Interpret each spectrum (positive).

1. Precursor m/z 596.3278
288.059/295, 287.055/188 [C15H11O6+], 237.185/305 [C15H25O2+], 219.174/642 [C15H23O+], 201.164/999 [C15H21+], 191.179/138 [C14H23+], 189.164/155 [C14H21+], 179.143/162 [C12H19O+], 173.133/95 [C13H17+], 169.123/112 [C10H17O2+], 163.148/141 [C12H19+], 163.112/82 [C11H15O+], 161.132/631 [C12H17+], 159.117/507 [C12H15+], 149.133/80 [C11H17+], 147.117/111 [C11H15+], 145.101/525 [C11H13+], 145.049/166 [C6H9O4+], 143.107/103 [C8H15O2+], 141.090/74 [C8H13O2+], 135.117/400 [C10H15+], 133.101/141 [C10H13+], 131.086/142 [C10H11+], 127.039/71 [C6H7O3+], 123.117/142 [C9H15+], 121.101/563 [C9H13+], 119.086/295 [C9H11+], 109.102/332 [C8H13+], 107.086/335 [C8H11+], 105.070/284 [C8H9+], 97.065/77 [C6H9O+], 95.086/409 [C7H11+], 93.070/230 [C7H9+], 85.065/148 [C5H9O+], 85.029/180 [C4H5O2+], 81.071/441 [C6H9+]
Best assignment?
Likely formula C27H46O13 ([M+NH4]+, ion C27H50NO13+). Confidence 0.99. Eluted at 276 s.

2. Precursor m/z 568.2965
368.113/45, 227.164/999 [C13H23O3+], 209.154/689 [C13H21O2+], 191.143/195 [C13H19O+], 173.133/77 [C13H17+], 133.101/50 [C10H13+], 115.076/54 [C6H11O2+]
What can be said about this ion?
Likely formula C25H42O13 ([M+NH4]+, ion C25H46NO13+). Confidence 0.95. Eluted at 235 s.

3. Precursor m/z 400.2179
259.081/163, 251.149/72 [C11H23O6+], 241.071/80, 223.060/54, 163.060/425 [C6H11O5+], 145.050/999 [C6H9O4+], 133.050/559 [C5H9O4+], 127.039/407 [C6H7O3+], 115.039/293 [C5H7O3+], 97.029/451 [C5H5O2+], 91.040/80 [C3H7O3+], 85.029/751 [C4H5O2+], 73.029/478 [C3H5O2+], 69.034/95 [C4H5O+], 61.029/93 [C2H5O2+], 57.034/40 [C3H5O+]
What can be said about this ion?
Likely formula C16H30O10 ([M+NH4]+, ion C16H34NO10+). Likely class: Fatty Acyls. Confidence 1.00. Eluted at 234 s.
Structure candidates for C16H30O10 [M+NH4]+, most likely first: CC(C)CCOC1OC(COC2OCC(O)C(O)C2O)C(O)C(O)C1O, p=10%; CCCCCOC1OC(COC2OCC(O)C(O)C2O)C(O)C(O)C1O (in silico), p=8%; not listed, p=82%

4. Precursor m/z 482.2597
285.169/999 [C15H25O5+], 267.159/88, 211.133/315 [C12H19O3+], 193.122/308 [C12H17O2+], 175.112/45 [C12H15O+], 81.034/42 [C5H5O+]
Identity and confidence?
Likely formula C21H36O11 ([M+NH4]+, ion C21H40NO11+). Confidence 0.97. Eluted at 268 s.

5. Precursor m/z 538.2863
227.185/87, 227.164/999 [C13H23O3+], 209.154/971 [C13H21O2+], 198.830/63, 191.143/633 [C13H19O+], 175.895/59, 173.132/364 [C13H17+], 167.143/77 [C11H19O+], 165.127/82 [C11H17O+], 153.091/198 [C9H13O2+], 151.113/86 [C10H15O+], 149.133/84 [C11H17+], 147.118/175 [C11H15+], 139.112/265 [C9H15O+], 138.091/62, 135.117/71 [C10H15+], 133.101/274 [C10H13+], 133.050/219 [C5H9O4+], 123.117/108 [C9H15+], 121.101/138 [C9H13+], 118.154/53, 115.039/343 [C5H7O3+], 109.101/125 [C8H13+], 109.065/84 [C7H9O+], 99.044/75 [C5H7O2+], 97.029/185 [C5H5O2+], 95.050/133 [C6H7O+], 93.928/53, 93.070/57 [C7H9+], 87.045/172 [C4H7O2+], 85.029/106 [C4H5O2+], 83.050/102 [C5H7O+], 76.873/56, 69.034/78 [C4H5O+]
Best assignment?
Likely formula C24H40O12 ([M+NH4]+, ion C24H44NO12+). Confidence 0.97. Eluted at 230 s.

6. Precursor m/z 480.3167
237.185/382 [C15H25O2+], 219.174/999 [C15H23O+], 209.081/236 [C11H13O4+], 201.164/334 [C15H21+], 191.179/130 [C14H23+], 191.143/71 [C13H19O+], 181.085/43 [C10H13O3+], 177.127/56 [C12H17O+], 177.056/48 [C10H9O3+], 173.133/96 [C13H17+], 161.133/83 [C12H17+], 159.117/136 [C12H15+], 155.107/191 [C9H15O2+], 151.112/204 [C10H15O+], 147.117/153 [C11H15+], 145.101/178 [C11H13+], 143.107/46 [C8H15O2+], 137.097/119 [C9H13O+], 135.117/50 [C10H15+], 133.101/599 [C10H13+], 131.086/44 [C10H11+], 127.112/93 [C8H15O+], 125.096/123 [C8H13O+], 123.117/145 [C9H15+], 121.101/60 [C9H13+], 119.086/117 [C9H11+], 115.076/80 [C6H11O2+], 109.101/89 [C8H13+], 107.086/127 [C8H11+], 105.070/56 [C8H9+], 95.086/156 [C7H11+], 93.070/213 [C7H9+], 71.050/245 [C4H7O+]
What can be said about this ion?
Likely formula C23H42O9 ([M+NH4]+, ion C23H46NO9+). Confidence 0.93. Eluted at 243 s.

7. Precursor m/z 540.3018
325.200/46, 307.190/48, 295.103/48 [C11H19O9+], 219.101/238 [C13H15O3+], 217.159/48 [C15H21O+], 211.169/100 [C13H23O2+], 209.081/290 [C11H13O4+], 193.159/999 [C13H21O+], 181.086/95 [C10H13O3+], 177.054/80 [C10H9O3+], 175.148/856 [C13H19+], 150.076/119 [C5H12NO4+], 149.133/75 [C11H17+], 149.060/54 [C9H9O2+], 147.117/60 [C11H15+], 145.050/121 [C6H9O4+], 139.112/255 [C9H15O+], 135.117/60 [C10H15+], 133.101/120 [C10H13+], 133.050/588 [C5H9O4+], 127.039/59 [C6H7O3+], 123.117/95 [C9H15+], 121.101/108 [C9H13+], 119.086/242 [C9H11+], 115.039/634 [C5H7O3+], 109.101/63 [C8H13+], 105.070/89 [C8H9+], 97.029/226 [C5H5O2+], 95.086/126 [C7H11+], 87.045/223 [C4H7O2+], 85.029/139 [C4H5O2+], 81.070/64 [C6H9+], 69.034/209 [C4H5O+]
Identity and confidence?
Likely formula C24H42O12 ([M+NH4]+, ion C24H46NO12+). Confidence 0.94. Eluted at 243 s.

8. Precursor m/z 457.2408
457.241/999 [C21H38NaO9+ precursor], 295.187/6 [C15H28NaO4+], 279.193/116 [C15H28NaO3+], 277.177/125 [C15H26NaO3+], 265.023/7, 205.002/6, 203.053/5 [C6H12NaO6+], 158.997/6
What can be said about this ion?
Likely formula C21H38O9 ([M+Na]+, ion C21H38NaO9+). Confidence 0.97. Eluted at 273 s.

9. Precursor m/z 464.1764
259.081/44 [C11H15O7+], 241.070/122 [C11H13O6+], 223.060/64 [C11H11O5+], 217.071/46 [C9H13O6+], 163.059/113 [C6H11O5+], 153.055/999 [C8H9O3+], 145.049/588 [C6H9O4+], 133.050/710 [C5H9O4+], 127.039/390 [C6H7O3+], 121.028/52 [C7H5O2+], 115.039/474 [C5H7O3+], 109.028/41 [C6H5O2+], 97.029/524 [C5H5O2+], 91.039/49 [C3H7O3+], 87.045/42 [C4H7O2+], 85.029/612 [C4H5O2+], 73.029/514 [C3H5O2+], 69.034/122 [C4H5O+], 61.029/92 [C2H5O2+], 57.034/88 [C3H5O+]
Which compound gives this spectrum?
Gaultherin, C19H26O12, [M+NH4]+, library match (level 2). SMILES COC(=O)c1ccccc1OC1OC(COC2OCC(O)C(O)C2O)C(O)C(O)C1O Regioisomers cannot be ruled out by MS2. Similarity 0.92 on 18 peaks. Eluted at 237 s.

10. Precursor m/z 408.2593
211.169/94 [C13H23O2+], 193.159/999 [C13H21O+], 175.148/960 [C13H19+], 137.096/209 [C9H13O+], 135.117/120 [C10H15+], 133.101/145 [C10H13+], 125.096/175 [C8H13O+], 123.117/46 [C9H15+], 123.081/48 [C8H11O+], 121.101/55 [C9H13+], 119.086/112 [C9H11+], 109.102/110 [C8H13+], 107.086/49 [C8H11+], 95.086/113 [C7H11+], 69.071/67 [C5H9+]
Which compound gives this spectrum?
Likely formula C19H34O8 ([M+NH4]+, ion C19H38NO8+). Confidence 0.98. Eluted at 216 s.

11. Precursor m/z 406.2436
227.128/72 [C12H19O4+], 209.117/104 [C12H17O3+], 191.143/975 [C13H19O+], 191.106/47 [C12H15O2+], 175.148/171 [C13H19+], 173.133/999 [C13H17+], 163.148/121 [C12H19+], 161.133/152 [C12H17+], 147.116/56 [C11H15+], 145.100/43 [C11H13+], 135.080/50 [C9H11O+], 133.101/96 [C10H13+], 131.086/171 [C10H11+], 127.039/69 [C6H7O3+], 121.101/70 [C9H13+], 119.086/85 [C9H11+], 107.086/141 [C8H11+], 93.070/68 [C7H9+], 85.029/76 [C4H5O2+], 81.071/46 [C6H9+]
What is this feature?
Likely formula C19H32O8 ([M+NH4]+, ion C19H36NO8+). Likely class: Prenol lipids. Confidence 0.97. Eluted at 213 s.

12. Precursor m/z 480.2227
209.081/999 [C11H13O4+], 181.086/187 [C10H13O3+], 177.054/190 [C10H9O3+], 153.091/67 [C9H13O2+], 149.060/141 [C9H9O2+], 93.034/60 [C6H5O+]
Best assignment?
Likely formula C24H30O9 ([M+NH4]+, ion C24H34NO9+). Confidence 0.96. Eluted at 247 s.

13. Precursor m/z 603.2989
603.298/999 [C27H48NaO13+ precursor], 425.250/370 [C21H38NaO7+], 423.235/106 [C21H36NaO7+], 317.084/33 [C11H18NaO9+], 203.052/24 [C6H12NaO6+]
What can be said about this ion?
Likely formula C27H48O13 ([M+Na]+, ion C27H48NaO13+). Confidence 0.96. Eluted at 272 s.
Structure candidates for C27H48O13 [M+Na]+, most likely first: C=CC(C)(CCC=C(C)CCC(OC1OC(CO)C(O)C(O)C1O)C(C)(C)O)OC1OC(CO)C(O)C(O)C1O (in silico), p=13%; C=CC(C)(CCC=C(C)CCC(O)C(C)(C)OC1OC(CO)C(O)C(O)C1O)OC1OC(CO)C(O)C(O)C1O (in silico), p=5%; not listed, p=82%

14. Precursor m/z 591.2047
591.204/999 [C27H36NaO13+ precursor], 508.524/10, 411.139/15, 381.129/47 [C20H22NaO6+], 233.079/57, 232.070/127 [C11H13NaO4+•], 203.052/190 [C6H12NaO6+], 201.037/69 [C6H10NaO6+], 185.042/28 [C6H10NaO5+], 157.047/11, 133.931/10, 113.021/14 [C3H6NaO3+]
Best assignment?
Level 3: related to the [M+Na]+ ion of a known compound, COc1ccc(C(OC2OC(CO)C(O)C(O)C2O)C(CO)Oc2ccc(C=CCO)cc2OC)cc1O, with +CH2O (+30.0106 Da). So [M+Na]+ of C27H36O13. The link is tentative. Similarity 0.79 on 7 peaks. Eluted at 256 s.

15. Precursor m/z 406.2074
244.058/43, 209.117/999 [C12H17O3+], 209.083/40, 191.107/212 [C12H15O2+], 167.071/47 [C9H11O3+], 149.096/66 [C10H13O+], 145.101/51 [C11H13+], 131.085/267 [C10H11+], 121.065/47 [C8H9O+]
What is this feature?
Likely formula C18H28O9 ([M+NH4]+, ion C18H32NO9+). Confidence 0.98. Eluted at 224 s.
Structure candidates for C18H28O9 [M+NH4]+, most likely first: CC=CC(CC1C(=O)CCC1CC(=O)O)OC1OC(CO)C(O)C(O)C1O, p=14%; beta-Glucopyranosyl-11-hydroxyjasmonic acid, CC(C=CCC1C(=O)CCC1CC(=O)O)OC1OC(CO)C(O)C(O)C1O, p=14%; O=C(O)CC1CCC(=O)C1CCC=CCOC1OC(CO)C(O)C(O)C1O, p=9%; O=C(O)CC1CCC(=O)C1CC=CCCOC1C(CO)OC(O)C(O)C1O, p=5%; not listed, p=58%

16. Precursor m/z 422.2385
391.804/83, 243.159/716 [C13H23O4+], 225.148/626 [C13H21O3+], 207.138/999 [C13H19O2+], 189.127/464 [C13H17O+], 181.122/265 [C11H17O2+], 179.143/581 [C12H19O+], 169.123/133 [C10H17O2+], 165.127/194 [C11H17O+], 163.112/216 [C11H15O+], 161.133/618 [C12H17+], 151.112/171 [C10H15O+], 151.075/85 [C9H11O2+], 149.096/162 [C10H13O+], 147.117/277 [C11H15+], 137.097/236 [C9H13O+], 135.117/83 [C10H15+], 133.102/96 [C10H13+], 123.080/589 [C8H11O+], 121.101/539 [C9H13+], 119.085/92 [C9H11+], 109.102/247 [C8H13+], 109.065/99 [C7H9O+], 107.086/99 [C8H11+], 97.065/86 [C6H9O+], 95.086/71 [C7H11+], 95.050/81 [C6H7O+], 93.070/70 [C7H9+], 85.029/252 [C4H5O2+], 81.070/132 [C6H9+], 71.050/75 [C4H7O+], 58.058/64, 57.071/81 [C4H9+]
Annotation?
Likely formula C19H32O9 ([M+NH4]+, ion C19H36NO9+). Confidence 0.83. Eluted at 226 s.
Structure candidates for C19H32O9 [M+NH4]+, most likely first: CC1=CCC2(O)C(C)(CC(O)C(OC3OC(CO)C(O)C(O)C3O)C2(C)C)O1, p=5%; CC(CCC1(O)C2(C)COC1(C)CC(=O)C2)OC1OC(CO)C(O)C(O)C1O, p=4%; CC(O)C=CC12OC1(C)C(O)C(OC1OC(CO)C(O)C(O)C1O)CC2(C)C, p=3%; not listed, p=88%

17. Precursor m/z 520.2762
209.153/909 [C13H21O2+], 191.143/999 [C13H19O+], 173.133/114 [C13H17+], 147.117/426 [C11H15+], 135.081/45 [C9H11O+], 133.050/50 [C5H9O4+], 119.086/89 [C9H11+], 115.039/60 [C5H7O3+], 105.070/49 [C8H9+], 69.034/67 [C4H5O+]
What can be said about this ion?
Likely formula C24H38O11 ([M+NH4]+, ion C24H42NO11+). Confidence 0.98. Eluted at 279 s.
Structure candidates for C24H38O11 [M+NH4]+, most likely first: CC1=C(C=CC(C)OC2OC(COC3OCC(O)C(O)C3O)C(O)C(O)C2O)C(C)(C)CC(=O)C1, p=9%; CC(=O)C=CC1=C(C)CC(OC2OC(COC3OCC(O)(CO)C3O)C(O)C(O)C2O)CC1(C)C, p=3%; not listed, p=88%

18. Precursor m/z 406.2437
227.164/999 [C13H23O3+], 209.153/256 [C13H21O2+], 191.143/367 [C13H19O+], 173.132/64 [C13H17+], 121.101/268 [C9H13+], 85.029/41 [C4H5O2+]
Which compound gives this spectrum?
Likely formula C19H32O8 ([M+NH4]+, ion C19H36NO8+). Confidence 0.99. Eluted at 263 s.

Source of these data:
Source: Malvaviscus arboreus
Instrument: Orbitrap Fusion
Study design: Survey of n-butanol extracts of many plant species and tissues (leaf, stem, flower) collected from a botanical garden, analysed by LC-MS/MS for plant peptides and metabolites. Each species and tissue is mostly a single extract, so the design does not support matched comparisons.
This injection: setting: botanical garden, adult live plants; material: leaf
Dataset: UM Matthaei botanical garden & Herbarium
Tags: Plant peptides
